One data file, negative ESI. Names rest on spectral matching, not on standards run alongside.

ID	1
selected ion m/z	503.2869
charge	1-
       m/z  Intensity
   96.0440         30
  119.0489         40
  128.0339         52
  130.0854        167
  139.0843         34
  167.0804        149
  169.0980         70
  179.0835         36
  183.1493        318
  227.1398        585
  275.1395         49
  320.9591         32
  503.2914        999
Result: Unknown. Elutes at 286 s. Energy setting: 40.

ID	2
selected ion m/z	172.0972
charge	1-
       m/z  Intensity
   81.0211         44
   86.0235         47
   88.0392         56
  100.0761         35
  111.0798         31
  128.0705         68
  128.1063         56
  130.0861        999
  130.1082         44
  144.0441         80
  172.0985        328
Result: Likely formula C8H15NO3 ([M-H]-, ion C8H14NO3-). Estimated probability 0.99. Elutes at 285 s. Energy setting: 40.
Peaks: 86.0235: C3H4NO2- loss of C5H10O | 88.0392: C3H6NO2- loss of C5H8O | 128.0705: C6H10NO2- loss of C2H4O | 128.1063: C7H14NO- loss of CO2 | 130.0861: C6H12NO2- loss of C2H2O | 172.0985: C8H14NO3- precursor
Candidates for C8H15NO3 [M-H]-, with the chance of each: N-acetyl-l-leucine, CC(=O)NC(CC(C)C)C(=O)O, p=0.18 | N-Acetyl-allo-isoleucine, CCC(C)C(NC(C)=O)C(=O)O, p=0.07 | N-acetyl-d-norleucine, CCCCC(NC(C)=O)C(=O)O, p=0.04 | none of these, p=0.71

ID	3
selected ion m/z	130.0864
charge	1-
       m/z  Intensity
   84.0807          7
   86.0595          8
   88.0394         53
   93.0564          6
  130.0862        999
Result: Composition C6H12NO2-; not identified further. Estimated probability 1.00. Elutes at 284 s. Energy setting: 40.
Peaks: 84.0807: C5H10N- loss of CH2O2 | 86.0595: C4H8NO- loss of C2H4O | 88.0394: C3H6NO2- loss of C3H6 | 130.0862: C6H12NO2- precursor

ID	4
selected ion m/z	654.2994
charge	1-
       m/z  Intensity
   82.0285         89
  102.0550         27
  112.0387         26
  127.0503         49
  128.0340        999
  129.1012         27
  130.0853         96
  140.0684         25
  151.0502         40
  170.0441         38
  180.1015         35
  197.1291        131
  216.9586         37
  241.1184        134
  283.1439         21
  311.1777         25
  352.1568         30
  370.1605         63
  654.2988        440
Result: No confident match or formula. Elutes at 284 s. Energy setting: 40.

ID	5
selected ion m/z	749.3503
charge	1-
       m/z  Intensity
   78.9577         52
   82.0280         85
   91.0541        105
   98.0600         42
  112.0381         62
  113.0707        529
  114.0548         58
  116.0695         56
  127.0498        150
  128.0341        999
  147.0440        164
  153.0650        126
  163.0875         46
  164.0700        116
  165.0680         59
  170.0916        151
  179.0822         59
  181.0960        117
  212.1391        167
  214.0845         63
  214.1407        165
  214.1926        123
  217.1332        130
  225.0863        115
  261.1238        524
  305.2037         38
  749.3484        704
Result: Likely formula C38H50N6O10 ([M-H]-, ion C38H49N6O10-). Likely class: Carboxylic acids and derivatives. Estimated probability 0.94. Elutes at 285 s. Energy setting: 40.
Peaks: 91.0541: C7H7- | 98.0600: C5H8NO- | 113.0707: C5H9N2O- | 114.0548: C5H8NO2- | 127.0498: C5H7N2O2- | 128.0341: C5H6NO3- | 147.0440: C9H7O2- | 153.0650: C7H9N2O2- | 163.0875: C9H11N2O- | 164.0700: C9H10NO2- | 170.0916: C7H12N3O2- | 179.0822: C9H11N2O2- | 181.0960: C9H13N2O2- | 212.1391: C10H18N3O2- | 214.0845: C13H12NO2- | 217.1332: C13H17N2O- | 261.1238: C14H17N2O3- | 749.3484: C38H49N6O10- precursor
Candidates for C38H50N6O10 [M-H]-, with the chance of each: CC(C)C(NC(=O)C1CCCN1C(=O)C(N)Cc1ccc(O)cc1)C(=O)NC(CCC(=O)O)C(=O)N1CCCC1C(=O)NC(Cc1ccccc1)C(=O)O, p=0.44 | CC(C)C(NC(=O)C(N)Cc1ccc(O)cc1)C(=O)N1CCCC1C(=O)NC(CCC(=O)O)C(=O)N1CCCC1C(=O)NC(Cc1ccccc1)C(=O)O, p=0.13 | none of these, p=0.43

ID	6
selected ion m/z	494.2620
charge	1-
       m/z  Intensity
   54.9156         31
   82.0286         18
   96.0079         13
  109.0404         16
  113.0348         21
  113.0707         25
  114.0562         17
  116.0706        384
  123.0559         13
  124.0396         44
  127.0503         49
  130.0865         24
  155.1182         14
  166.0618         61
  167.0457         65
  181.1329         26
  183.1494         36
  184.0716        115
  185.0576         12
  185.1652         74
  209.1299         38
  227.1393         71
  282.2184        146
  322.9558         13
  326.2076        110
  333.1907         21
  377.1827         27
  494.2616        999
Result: Likely formula C23H37N5O7 ([M-H]-, ion C23H36N5O7-). Likely class: Polypeptides. Estimated probability 0.96. Elutes at 284 s. Energy setting: 40.
Peaks: 82.0286: C4H4NO- | 109.0404: C5H5N2O- | 113.0348: C4H5N2O2- | 113.0707: C5H9N2O- | 114.0562: C5H8NO2- | 116.0706: C5H10NO2- | 124.0396: C6H6NO2- | 127.0503: C5H7N2O2- | 130.0865: C6H12NO2- | 167.0457: C7H7N2O3- | 181.1329: C10H17N2O- | 183.1494: C10H19N2O- | 184.0716: C7H10N3O3- | 185.1652: C10H21N2O- | 227.1393: C11H19N2O3- | 494.2616: C23H36N5O7- precursor

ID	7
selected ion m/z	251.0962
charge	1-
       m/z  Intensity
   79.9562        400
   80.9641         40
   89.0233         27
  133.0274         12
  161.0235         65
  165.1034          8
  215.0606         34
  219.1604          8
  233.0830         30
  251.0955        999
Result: Likely formula C10H20O5S ([M-H]-, ion C10H19O5S-). Estimated probability 0.98. Elutes at 284 s. Energy setting: 40.
Peaks: 80.9641: HO3S- | 89.0233: C3H5O3- | 233.0830: C10H17O4S- loss of H2O | 251.0955: C10H19O5S- precursor
Candidates for C10H20O5S [M-H]-, with the chance of each: 10-sulfodecanoic acid, O=C(O)CCCCCCCCCS(=O)(=O)O (in silico), p=0.17 | none of these, p=0.83

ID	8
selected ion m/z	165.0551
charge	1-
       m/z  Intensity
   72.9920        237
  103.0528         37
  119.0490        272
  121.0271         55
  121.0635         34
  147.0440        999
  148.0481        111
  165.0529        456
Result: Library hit: 3-phenyllactic acid; C9H10O3; [M-H]-; O=C(O)C(O)Cc1ccccc1. The spectrum does not separate it from Tropic acid (O=C(O)C(CO)c1ccccc1). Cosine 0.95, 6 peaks. Elutes at 284 s. Energy setting: 40.
Peaks: 72.9920: C2HO3- loss of C7H8 | 119.0490: C8H7O- loss of CH2O2 | 147.0440: C9H7O2- loss of H2O | 165.0529: C9H9O3- precursor

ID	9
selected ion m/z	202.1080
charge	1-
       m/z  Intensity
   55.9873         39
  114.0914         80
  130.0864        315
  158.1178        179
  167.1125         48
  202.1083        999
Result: Composition C9H16NO4-; not identified further. Likely class: Carboxylic acids and derivatives. Estimated probability 1.00. Elutes at 285 s. Energy setting: 40.
Peaks: 114.0914: C6H12NO- loss of C3H4O3 | 130.0864: C6H12NO2- loss of C3H4O2 | 158.1178: C8H16NO2- loss of CO2 | 202.1083: C9H16NO4- precursor

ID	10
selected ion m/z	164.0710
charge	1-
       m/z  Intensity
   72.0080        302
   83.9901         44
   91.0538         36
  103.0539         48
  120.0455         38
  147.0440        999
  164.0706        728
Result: Composition C9H10NO2-; not identified further. Likely class: Carboxylic acids and derivatives. Estimated probability 1.00. Elutes at 285 s. Energy setting: 40.
Peaks: 72.0080: C2H2NO2- loss of C7H8 | 103.0539: C8H7- loss of CH3NO2 | 147.0440: C9H7O2- loss of NH3 | 164.0706: C9H10NO2- precursor

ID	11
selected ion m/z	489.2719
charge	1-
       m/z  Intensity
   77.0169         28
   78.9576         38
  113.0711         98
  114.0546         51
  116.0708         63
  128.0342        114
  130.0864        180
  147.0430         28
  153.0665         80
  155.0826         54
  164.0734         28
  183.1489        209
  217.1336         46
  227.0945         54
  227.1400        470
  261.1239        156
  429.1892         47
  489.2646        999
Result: Composition C25H37N4O6-; not identified further. Likely class: Carboxylic acids and derivatives. Estimated probability 0.99. Elutes at 283 s. Energy setting: 40.
Peaks: 113.0711: C5H9N2O- | 114.0546: C5H8NO2- | 116.0708: C5H10NO2- | 128.0342: C5H6NO3- | 130.0864: C6H12NO2- | 147.0430: C9H7O2- | 153.0665: C7H9N2O2- | 183.1489: C10H19N2O- | 217.1336: C13H17N2O- | 261.1239: C14H17N2O3- | 489.2646: C25H37N4O6- precursor

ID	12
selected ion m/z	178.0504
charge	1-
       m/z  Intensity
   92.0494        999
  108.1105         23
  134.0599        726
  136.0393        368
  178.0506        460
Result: Likely formula C9H9NO3 ([M-H]-, ion C9H8NO3-). Estimated probability 1.00. Elutes at 283 s. Energy setting: 40.
Peaks: 92.0494: C6H6N- loss of C3H2O3 | 134.0599: C8H8NO- loss of CO2 | 136.0393: C7H6NO2- loss of C2H2O | 178.0506: C9H8NO3- precursor
Candidates for C9H9NO3 [M-H]-, with the chance of each: N-Acetylanthranilic acid, CC(=O)Nc1ccccc1C(=O)O, p=0.28 | 4-Acetamidobenzoic acid, CC(=O)Nc1ccc(C(=O)O)cc1, p=0.19 | none of these, p=0.53

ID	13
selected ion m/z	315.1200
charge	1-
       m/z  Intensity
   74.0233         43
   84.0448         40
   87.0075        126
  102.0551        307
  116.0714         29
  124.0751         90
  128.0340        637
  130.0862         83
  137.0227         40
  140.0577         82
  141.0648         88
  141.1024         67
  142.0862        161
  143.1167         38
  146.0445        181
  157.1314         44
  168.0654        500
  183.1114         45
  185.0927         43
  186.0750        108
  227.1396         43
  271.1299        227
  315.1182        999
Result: Composition C13H19N2O7-; not identified further. Estimated probability 1.00. Elutes at 283 s. Energy setting: 40.
Peaks: 74.0233: C2H4NO2- | 84.0448: C4H6NO- | 87.0075: C3H3O3- | 102.0551: C4H8NO2- | 116.0714: C5H10NO2- | 124.0751: C7H10NO- | 128.0340: C5H6NO3- | 130.0862: C6H12NO2- | 137.0227: C7H5O3- | 141.0648: C6H9N2O2- | 141.1024: C7H13N2O- | 142.0862: C7H12NO2- | 143.1167: C7H15N2O- | 146.0445: C5H8NO4- | 168.0654: C8H10NO3- | 183.1114: C9H15N2O2- | 185.0927: C8H13N2O3- | 186.0750: C8H12NO4- | 227.1396: C11H19N2O3- loss of C2O4 | 271.1299: C12H19N2O5- loss of CO2 | 315.1182: C13H19N2O7- precursor

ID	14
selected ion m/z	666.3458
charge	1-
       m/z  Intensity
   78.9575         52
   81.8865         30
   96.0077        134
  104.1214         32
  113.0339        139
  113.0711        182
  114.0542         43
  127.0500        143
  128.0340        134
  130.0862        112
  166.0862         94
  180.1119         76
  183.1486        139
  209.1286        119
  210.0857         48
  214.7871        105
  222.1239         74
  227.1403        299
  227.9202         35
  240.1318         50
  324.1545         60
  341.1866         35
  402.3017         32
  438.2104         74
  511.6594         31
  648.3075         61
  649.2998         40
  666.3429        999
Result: Likely formula C30H49N7O10 ([M-H]-, ion C30H48N7O10-). Estimated probability 0.91. Elutes at 285 s. Energy setting: 40.
Peaks: 96.0077: C4H2NO2- | 113.0339: C4H5N2O2- | 113.0711: C5H9N2O- | 114.0542: C5H8NO2- | 127.0500: C5H7N2O2- | 128.0340: C5H6NO3- | 130.0862: C6H12NO2- | 166.0862: C9H12NO2- | 180.1119: C9H14N3O- | 183.1486: C10H19N2O- | 209.1286: C11H17N2O2- | 210.0857: C9H12N3O3- | 222.1239: C11H16N3O2- | 666.3429: C30H48N7O10- precursor

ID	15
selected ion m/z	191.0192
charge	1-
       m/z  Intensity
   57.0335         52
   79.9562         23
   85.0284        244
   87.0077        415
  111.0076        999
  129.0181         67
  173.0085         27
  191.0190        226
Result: Putatively Citric acid (C6H8O7, [M-H]-): O=C(O)CC(O)(CC(=O)O)C(=O)O. Belongs to Carboxylic acids and derivatives. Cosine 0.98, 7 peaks. Elutes at 284 s. Energy setting: 40.
Peaks: 57.0335: C3H5O- | 85.0284: C4H5O2- | 87.0077: C3H3O3- | 111.0076: C5H3O3- loss of CH4O4 | 129.0181: C5H5O4- loss of CH2O3 | 173.0085: C6H5O6- loss of H2O | 191.0190: C6H7O7- precursor

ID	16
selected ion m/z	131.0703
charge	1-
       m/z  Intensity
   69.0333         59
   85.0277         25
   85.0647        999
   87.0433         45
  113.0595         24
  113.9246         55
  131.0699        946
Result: Composition C6H11O3-; not identified further. Likely class: Fatty Acyls. Estimated probability 1.00. Elutes at 286 s. Energy setting: 40.
Peaks: 69.0333: C4H5O- loss of C2H6O2 | 85.0647: C5H9O- loss of CH2O2 | 87.0433: C4H7O2- loss of C2H4O | 131.0699: C6H11O3- precursor

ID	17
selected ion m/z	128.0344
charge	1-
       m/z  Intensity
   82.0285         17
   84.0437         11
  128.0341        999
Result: Composition C5H6NO3-; not identified further. Likely class: Carboxylic acids and derivatives. May be an in-source fragment. Estimated probability 1.00. Elutes at 283 s. Energy setting: 40.
Peaks: 82.0285: C4H4NO- loss of CH2O2 | 84.0437: C4H6NO- loss of CO2 | 128.0341: C5H6NO3- precursor

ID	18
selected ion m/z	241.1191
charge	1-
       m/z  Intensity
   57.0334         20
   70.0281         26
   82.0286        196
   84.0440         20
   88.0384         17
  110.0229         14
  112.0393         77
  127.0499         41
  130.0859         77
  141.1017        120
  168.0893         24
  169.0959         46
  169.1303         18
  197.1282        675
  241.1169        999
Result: Composition C11H17N2O4-; not identified further. May be an in-source fragment. Estimated probability 1.00. Elutes at 286 s. Energy setting: 40.
Peaks: 82.0286: C4H4NO- | 112.0393: C5H6NO2- | 127.0499: C5H7N2O2- | 130.0859: C6H12NO2- | 141.1017: C7H13N2O- | 169.0959: C8H13N2O2- loss of C3H4O2 | 197.1282: C10H17N2O2- loss of CO2 | 241.1169: C11H17N2O4- precursor

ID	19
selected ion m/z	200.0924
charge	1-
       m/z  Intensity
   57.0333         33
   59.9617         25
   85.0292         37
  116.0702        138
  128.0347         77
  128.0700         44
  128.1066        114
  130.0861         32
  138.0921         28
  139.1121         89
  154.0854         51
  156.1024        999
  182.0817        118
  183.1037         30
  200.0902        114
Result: Composition C9H14NO4-; not identified further. Likely class: Carboxylic acids and derivatives. Estimated probability 1.00. Elutes at 286 s. Energy setting: 40.
Peaks: 116.0702: C5H10NO2- loss of C4H4O2 | 128.0347: C5H6NO3- loss of C4H8O | 128.0700: C6H10NO2- loss of C3H4O2 | 128.1066: C7H14NO- loss of C2O3 | 154.0854: C8H12NO2- loss of CH2O2 | 156.1024: C8H14NO2- loss of CO2 | 182.0817: C9H12NO3- loss of H2O | 200.0902: C9H14NO4- precursor

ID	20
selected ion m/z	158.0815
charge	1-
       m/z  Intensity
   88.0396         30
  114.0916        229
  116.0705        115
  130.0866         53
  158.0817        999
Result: Composition C7H12NO3-; not identified further. Likely class: Carboxylic acids and derivatives. Estimated probability 1.00. Elutes at 283 s. Energy setting: 40.
Peaks: 88.0396: C3H6NO2- loss of C4H6O | 114.0916: C6H12NO- loss of CO2 | 116.0705: C5H10NO2- loss of C2H2O | 130.0866: C6H12NO2- loss of CO | 158.0817: C7H12NO3- precursor
